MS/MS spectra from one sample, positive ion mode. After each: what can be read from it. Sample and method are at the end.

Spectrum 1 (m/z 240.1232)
71.087 : 7 (C5H11+)
81.071 : 6 (C6H9+)
95.086 : 5 (C7H11+)
105.071 : 12 (C8H9+)
107.050 : 11 (C7H7O+)
107.086 : 38 (C8H11+)
111.081 : 12 (C7H11O+)
135.081 : 17 (C9H11O+)
151.076 : 12 (C9H11O2+ loss of C3H7NO2)
156.981 : 7
163.076 : 100 (C10H11O2+ loss of C2H7NO2)
163.148 : 6
164.079 : 12
169.086 : 9 (C9H13O3+ loss of C3H5NO)
174.992 : 45
193.002 : 47
193.086 : 9 (C11H13O3+ loss of CH5NO)
204.018 : 14
Assignment: The ion is C12H18NO4+. Eluted at 7.8 min.

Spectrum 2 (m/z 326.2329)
83.050 : 7 (C5H7O+)
86.097 : 100 (C5H12N+)
87.101 : 6
93.071 : 7 (C7H9+)
105.071 : 15 (C8H9+)
107.086 : 7 (C8H11+)
128.107 : 7 (C7H14NO+)
132.102 : 94 (C6H14NO2+)
133.101 : 14 (C10H13+)
135.117 : 18 (C10H15+)
149.133 : 15 (C11H17+)
151.112 : 5 (C10H15O+)
159.117 : 8 (C12H15+)
166.123 : 8 (C10H16NO+)
168.102 : 6 (C9H14NO2+)
177.128 : 18 (C12H17O+)
255.076 : 8
262.217 : 8 (C17H28NO+ loss of CH2O2 + H2O)
Assignment: The ion is C18H32NO4+. Likely class: Carboxylic acids and derivatives. Eluted at 7.8 min.
Candidates for C18H31NO4 [M+H]+, with the chance of each: 0.21 N-<9,10-dihydrojasmonoyl>-(S)-isoleucine, CCCCCC1C(=O)CCC1CC(=O)NC(C(=O)O)C(C)CC; 0.79 not listed

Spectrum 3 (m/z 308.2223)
72.082 : 12 (C4H10N+)
73.066 : 11 (C4H9O+)
86.097 : 98 (C5H12N+)
93.071 : 15 (C7H9+)
101.060 : 15 (C5H9O2+)
105.071 : 47 (C8H9+)
107.086 : 13 (C8H11+)
132.102 : 100 (C6H14NO2+)
133.101 : 18 (C10H13+)
135.117 : 41 (C10H15+)
149.133 : 30 (C11H17+)
151.112 : 19 (C10H15O+)
177.128 : 27 (C12H17O+)
221.045 : 13
239.126 : 36
262.217 : 17 (C17H28NO+ loss of CH2O2)
263.080 : 20
308.222 : 14 (C18H30NO3+ (precursor))
Assignment: The ion is C18H30NO3+. Eluted at 7.8 min.

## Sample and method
Source: Fusarium fujikuroi
Instrument: Q Exactive
Study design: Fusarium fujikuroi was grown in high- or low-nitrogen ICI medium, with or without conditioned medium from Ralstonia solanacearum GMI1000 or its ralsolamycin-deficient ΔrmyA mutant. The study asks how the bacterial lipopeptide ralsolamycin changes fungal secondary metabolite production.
Sample: medium: low-nitrogen ICI medium (6 mM NH4NO3); material: culture extract; treatment: unconditioned medium control
Dataset: Fusarium
Repository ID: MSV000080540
